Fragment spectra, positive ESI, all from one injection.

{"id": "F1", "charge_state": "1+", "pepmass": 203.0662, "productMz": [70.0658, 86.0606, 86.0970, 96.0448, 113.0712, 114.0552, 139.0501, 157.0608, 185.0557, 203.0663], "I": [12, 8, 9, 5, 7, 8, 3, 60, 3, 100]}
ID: C7H11N2O5+; most likely C7H10N2O5 as [M+H]+. No structure assigned. Observed at 4.1 min.
Assigned peaks: 70.0658 = C4H8N+; 86.0606 = C4H8NO+; 96.0448 = C5H6NO+; 113.0712 = C5H9N2O+ (C2H2O4 lost); 114.0552 = C5H8NO2+ (C2H3NO3 lost); 139.0501 = C6H7N2O2+ (CH2O2 + H2O lost); 157.0608 = C6H9N2O3+ (CH2O2 lost); 185.0557 = C7H9N2O4+ (H2O lost); 203.0663 = C7H11N2O5+ (precursor)
Ranked candidates for C7H10N2O5 [M+H]+: NC(CC1CC(C(=O)O)=NO1)C(=O)O: 0.30; O=C(O)C1NCC2ONC(C(=O)O)C21: 0.14; Penmacric acid, NC(C(=O)O)C1CC(C(=O)O)NC1=O: 0.13; 5-amino-6-oxopiperidine-2,4-dicarboxylic acid, NC1C(=O)NC(C(=O)O)CC1C(=O)O: 0.04; other: 0.39

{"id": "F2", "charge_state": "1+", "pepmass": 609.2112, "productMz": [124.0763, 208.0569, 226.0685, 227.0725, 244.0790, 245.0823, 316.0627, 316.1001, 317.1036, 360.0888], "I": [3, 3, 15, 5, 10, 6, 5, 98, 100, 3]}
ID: The ion is C22H38N2NaO16+. Observed at 3.5 min.
Assigned peaks: 226.0685 = C8H13NNaO5+; 244.0790 = C8H15NNaO6+; 245.0823 = C14H13O4+; 316.1001 = C11H19NNaO8+; 317.1036 = C17H17O6+

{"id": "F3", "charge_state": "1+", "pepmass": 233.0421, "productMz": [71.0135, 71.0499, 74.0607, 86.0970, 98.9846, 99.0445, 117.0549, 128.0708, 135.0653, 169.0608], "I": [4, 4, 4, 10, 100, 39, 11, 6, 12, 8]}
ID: C5H14O8P+; most likely C5H13O8P as [M+H]+. No structure assigned. Class: Organic phosphoric acids and derivatives. Observed at 4.1 min.
Assigned peaks: 71.0499 = C4H7O+; 98.9846 = H4O4P+; 99.0445 = C5H7O2+; 117.0549 = C5H9O3+; 135.0653 = C5H11O4+ (H3PO4 lost)
Ranked candidates for C5H13O8P [M+H]+: Xylitol 5-phosphate, O=P(O)(O)OCC(O)C(O)C(O)CO: 0.44; other: 0.56

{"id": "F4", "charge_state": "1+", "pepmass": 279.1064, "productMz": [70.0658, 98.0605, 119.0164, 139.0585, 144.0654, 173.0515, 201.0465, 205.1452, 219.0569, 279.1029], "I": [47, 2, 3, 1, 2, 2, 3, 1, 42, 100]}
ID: No confident match or formula. Observed at 3.5 min.

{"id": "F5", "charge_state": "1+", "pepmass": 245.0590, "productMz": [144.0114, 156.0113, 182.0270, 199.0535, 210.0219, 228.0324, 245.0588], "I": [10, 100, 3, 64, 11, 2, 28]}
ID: C9H13N2O4S+; most likely C9H12N2O4S as [M+H]+. No structure assigned. Class: Carboxylic acids and derivatives. Observed at 3.9 min.
Assigned peaks: 144.0114 = C5H6NO2S+; 156.0113 = C6H6NO2S+ (C3H7NO2 lost); 199.0535 = C8H11N2O2S+ (CH2O2 lost); 210.0219 = C9H8NO3S+ (H2O + NH3 lost); 245.0588 = C9H13N2O4S+ (precursor)

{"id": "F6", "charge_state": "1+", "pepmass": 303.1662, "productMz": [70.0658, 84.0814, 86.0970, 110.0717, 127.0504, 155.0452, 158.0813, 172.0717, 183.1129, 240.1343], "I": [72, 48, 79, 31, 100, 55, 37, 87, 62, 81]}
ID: C12H23N4O5+; most likely C12H22N4O5 as [M+H]+. No structure assigned. Observed at 3.4 min.
Assigned peaks: 70.0658 = C4H8N+; 84.0814 = C5H10N+; 86.0970 = C5H12N+; 110.0717 = C5H8N3+; 127.0504 = C5H7N2O2+; 155.0452 = C6H7N2O3+; 158.0813 = C7H12NO3+; 172.0717 = C6H10N3O3+; 183.1129 = C9H15N2O2+; 240.1343 = C11H18N3O3+ (CH5NO2 lost)
Ranked candidates for C12H22N4O5 [M+H]+: Gly-Asn-Ile, CCC(C)C(NC(=O)C(CC(N)=O)NC(=O)CN)C(=O)O: 0.26; Neuromedin B (1-3), CC(C)CC(NC(=O)C(CC(N)=O)NC(=O)CN)C(=O)O: 0.03; other: 0.71

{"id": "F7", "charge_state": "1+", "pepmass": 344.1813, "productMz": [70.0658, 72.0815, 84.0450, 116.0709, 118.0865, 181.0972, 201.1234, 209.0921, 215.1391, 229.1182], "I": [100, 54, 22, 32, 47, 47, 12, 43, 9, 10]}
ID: C15H26N3O6+; most likely C15H25N3O6 as [M+H]+. No structure assigned. Observed at 4.1 min.
Assigned peaks: 70.0658 = C4H8N+; 72.0815 = C4H10N+; 84.0450 = C4H6NO+; 116.0709 = C5H10NO2+; 118.0865 = C5H12NO2+; 181.0972 = C9H13N2O2+; 201.1234 = C9H17N2O3+; 209.0921 = C10H13N2O3+; 215.1391 = C10H19N2O3+; 229.1182 = C10H17N2O4+
Ranked candidates for C15H25N3O6 [M+H]+: Glu-Pro-Val, CC(C)C(NC(=O)C1CCCN1C(=O)C(N)CCC(=O)O)C(=O)O: 0.25; Glu-Val-Pro, CC(C)C(NC(=O)C(N)CCC(=O)O)C(=O)N1CCCC1C(=O)O: 0.12; other: 0.63

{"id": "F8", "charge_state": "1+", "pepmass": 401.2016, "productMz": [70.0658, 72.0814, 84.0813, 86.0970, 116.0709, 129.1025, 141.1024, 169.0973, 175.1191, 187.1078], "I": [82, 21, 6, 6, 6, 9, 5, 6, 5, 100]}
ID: C17H29N4O7+; most likely C17H28N4O7 as [M+H]+. No structure assigned. Observed at 2.8 min.
Assigned peaks: 70.0658 = C4H8N+; 72.0814 = C4H10N+; 84.0813 = C5H10N+; 86.0970 = C5H12N+; 116.0709 = C5H10NO2+; 129.1025 = C6H13N2O+; 141.1024 = C7H13N2O+; 169.0973 = C8H13N2O2+; 175.1191 = C6H15N4O2+; 187.1078 = C8H15N2O3+
Ranked candidates for C17H28N4O7 [M+H]+: CC(NC(=O)C1CCCN1C(=O)C(CC(=O)O)NC(=O)C(N)C(C)C)C(=O)O (in silico): 0.16; other: 0.84

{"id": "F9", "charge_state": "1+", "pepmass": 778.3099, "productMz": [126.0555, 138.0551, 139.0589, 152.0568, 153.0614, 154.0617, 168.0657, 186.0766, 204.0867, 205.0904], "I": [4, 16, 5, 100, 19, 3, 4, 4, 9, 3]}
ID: Not annotated. Observed at 4.0 min.

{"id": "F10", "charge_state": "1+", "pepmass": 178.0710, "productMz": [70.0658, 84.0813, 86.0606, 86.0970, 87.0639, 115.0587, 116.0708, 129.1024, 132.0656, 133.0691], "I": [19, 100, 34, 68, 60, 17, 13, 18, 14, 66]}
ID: C6H12NO5+; most likely C6H11NO5 as [M+H]+. No structure assigned. Class: Carboxylic acids and derivatives. Observed at 3.1 min.
Assigned peaks: 70.0658 = C4H8N+; 86.0606 = C4H8NO+ (C2H4O4 lost); 116.0708 = C5H10NO2+ (CH2O3 lost); 132.0656 = C5H10NO3+ (CH2O2 lost)

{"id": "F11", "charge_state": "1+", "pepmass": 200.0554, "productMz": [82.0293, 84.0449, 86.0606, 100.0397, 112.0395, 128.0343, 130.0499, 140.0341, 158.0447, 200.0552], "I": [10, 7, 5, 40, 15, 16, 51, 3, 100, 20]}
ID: The ion is C8H10NO5+. Class: Carboxylic acids and derivatives. Observed at 3.2 min.
Assigned peaks: 82.0293 = C4H4NO+; 84.0449 = C4H6NO+; 86.0606 = C4H8NO+; 100.0397 = C4H6NO2+; 112.0395 = C5H6NO2+ (C3H4O3 lost); 128.0343 = C5H6NO3+ (C3H4O2 lost); 130.0499 = C5H8NO3+ (C3H2O2 lost); 158.0447 = C6H8NO4+ (C2H2O lost); 200.0552 = C8H10NO5+ (precursor)
Ranked candidates: Clavulanic acid, O=C(O)C1C(=CCO)OC2CC(=O)N21 as [M+H]+: 0.13; 2-(2-oxopropanoylamino)pentanedioic acid, CC(=O)C(=O)NC(CCC(=O)O)C(=O)O as [M+H-H2O]+: 0.11; CC(=O)NC1=CC(C(O)C=O)OC1=O as [M+H]+: 0.04; other: 0.72

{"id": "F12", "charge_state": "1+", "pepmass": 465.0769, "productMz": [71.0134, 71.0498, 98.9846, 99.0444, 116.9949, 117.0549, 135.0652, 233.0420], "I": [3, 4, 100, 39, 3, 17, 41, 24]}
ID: The ion is C10H27O16P2+. Class: Organic phosphoric acids and derivatives. Observed at 4.2 min.
Assigned peaks: 98.9846 = H4O4P+; 99.0444 = C5H7O2+; 117.0549 = C5H9O3+; 135.0652 = C5H11O4+; 233.0420 = C5H14O8P+
Ranked candidates for C5H13O8P [2M+H]+: Xylitol 5-phosphate, O=P(O)(O)OCC(O)C(O)C(O)CO: 0.30; other: 0.70

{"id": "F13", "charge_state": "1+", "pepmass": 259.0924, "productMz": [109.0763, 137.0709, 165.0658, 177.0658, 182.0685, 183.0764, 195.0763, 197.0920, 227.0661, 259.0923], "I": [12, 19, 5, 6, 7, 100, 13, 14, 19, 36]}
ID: C10H15N2O6+; most likely C10H14N2O6 as [M+H]+. No structure assigned. Class: Carboxylic acids and derivatives. Observed at 3.4 min.
Assigned peaks: 109.0763 = C6H9N2+; 137.0709 = C7H9N2O+; 165.0658 = C8H9N2O2+ (C2H6O4 lost); 177.0658 = C9H9N2O2+ (CH6O4 lost); 183.0764 = C8H11N2O3+ (C2H4O3 lost); 195.0763 = C9H11N2O3+ (CH2O2 + H2O lost); 197.0920 = C9H13N2O3+ (CH2O3 lost); 227.0661 = C9H11N2O5+ (CH4O lost); 259.0923 = C10H15N2O6+ (precursor)

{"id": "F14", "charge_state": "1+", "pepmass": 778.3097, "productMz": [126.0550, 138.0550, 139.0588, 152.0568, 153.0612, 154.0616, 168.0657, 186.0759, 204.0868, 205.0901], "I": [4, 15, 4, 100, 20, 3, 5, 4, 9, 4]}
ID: No confident match or formula. Observed at 4.1 min.

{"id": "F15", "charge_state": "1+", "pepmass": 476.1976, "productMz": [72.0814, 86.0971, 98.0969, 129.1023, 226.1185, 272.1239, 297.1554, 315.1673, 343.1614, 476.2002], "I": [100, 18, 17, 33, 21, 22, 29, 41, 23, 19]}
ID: C18H30N5O10+; most likely C18H29N5O10 as [M+H]+. No structure assigned. Observed at 3.1 min.
Assigned peaks: 72.0814 = C4H10N+; 86.0971 = C5H12N+; 98.0969 = C6H12N+; 129.1023 = C6H13N2O+; 226.1185 = C10H16N3O3+; 272.1239 = C11H18N3O5+; 297.1554 = C12H25O8+; 315.1673 = C13H23N4O5+; 476.2002 = C18H30N5O10+ (precursor)

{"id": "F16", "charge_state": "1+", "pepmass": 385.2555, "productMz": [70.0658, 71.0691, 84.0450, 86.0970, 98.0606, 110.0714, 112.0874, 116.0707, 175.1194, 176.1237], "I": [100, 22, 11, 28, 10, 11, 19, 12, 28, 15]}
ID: Level 3: C17H32N6O4 | [M+H]+ | CCC(C)C(N)C(=O)N1CCCC1C(=O)NC(CCCN=C(N)N)C(=O)O or isomer. Observed at 3.3 min.
Assigned peaks: 70.0658 = C4H8N+; 84.0450 = C4H6NO+; 86.0970 = C5H12N+; 98.0606 = C5H8NO+; 110.0714 = C5H8N3+; 112.0874 = C5H10N3+; 116.0707 = C5H10NO2+; 175.1194 = C6H15N4O2+

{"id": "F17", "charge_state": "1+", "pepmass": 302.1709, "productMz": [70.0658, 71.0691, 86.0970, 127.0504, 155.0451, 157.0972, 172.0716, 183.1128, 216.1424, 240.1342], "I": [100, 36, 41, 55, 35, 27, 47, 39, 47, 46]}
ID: C13H24N3O5+; most likely C13H23N3O5 as [M+H]+. No structure assigned. Observed at 3.2 min.
Assigned peaks: 70.0658 = C4H8N+; 86.0970 = C5H12N+; 127.0504 = C5H7N2O2+; 155.0451 = C6H7N2O3+; 157.0972 = C7H13N2O2+; 172.0716 = C6H10N3O3+; 183.1128 = C9H15N2O2+; 240.1342 = C11H18N3O3+ (C2H6O2 lost)

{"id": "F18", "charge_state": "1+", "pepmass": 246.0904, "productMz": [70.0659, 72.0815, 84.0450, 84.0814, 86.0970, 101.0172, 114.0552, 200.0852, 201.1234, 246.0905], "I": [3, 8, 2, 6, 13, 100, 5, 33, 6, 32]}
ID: C9H16N3O3S+; most likely C9H15N3O3S as [M+H]+. No structure assigned. Class: Carboxylic acids and derivatives. Observed at 3.5 min.
Assigned peaks: 72.0815 = C4H10N+; 84.0814 = C5H10N+; 86.0970 = C5H12N+; 101.0172 = C3H5N2S+; 114.0552 = C5H8NO2+; 200.0852 = C8H14N3OS+ (CH2O2 lost); 246.0905 = C9H16N3O3S+ (precursor)
Ranked candidates for C9H15N3O3S [M+H]+: CC(C)C(NC(=O)C1CSC(N)=N1)C(=O)O (in silico): 0.21; other: 0.79

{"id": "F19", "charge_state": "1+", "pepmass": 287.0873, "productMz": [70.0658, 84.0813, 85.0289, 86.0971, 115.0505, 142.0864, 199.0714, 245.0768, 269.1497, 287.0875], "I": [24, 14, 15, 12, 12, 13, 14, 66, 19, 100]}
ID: C11H15N2O7+; most likely C11H14N2O7 as [M+H]+. No structure assigned. Class: Carboxylic acids and derivatives. Observed at 3.7 min.
Assigned peaks: 70.0658 = C4H8N+; 84.0813 = C5H10N+; 85.0289 = C4H5O2+; 86.0971 = C5H12N+; 115.0505 = C4H7N2O2+; 142.0864 = C7H12NO2+; 199.0714 = C8H11N2O4+ (C3H4O3 lost); 245.0768 = C9H13N2O6+ (C2H2O lost); 287.0875 = C11H15N2O7+ (precursor)

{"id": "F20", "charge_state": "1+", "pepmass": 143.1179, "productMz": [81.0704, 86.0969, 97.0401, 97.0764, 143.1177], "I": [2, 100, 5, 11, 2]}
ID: The ion is C7H15N2O+. Observed at 3.3 min.
Assigned peaks: 86.0969 = C5H12N+ (C2H3NO lost); 97.0764 = C5H9N2+ (C2H6O lost); 143.1177 = C7H15N2O+ (precursor)

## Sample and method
Sample origin: Streptomyces clavuligerus
Instrument: Q Exactive
Study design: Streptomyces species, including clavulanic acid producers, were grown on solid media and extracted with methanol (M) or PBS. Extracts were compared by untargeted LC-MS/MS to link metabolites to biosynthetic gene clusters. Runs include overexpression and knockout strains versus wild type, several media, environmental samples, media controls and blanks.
Sample: extract: methanol; genotype: nocE overexpression
Dataset: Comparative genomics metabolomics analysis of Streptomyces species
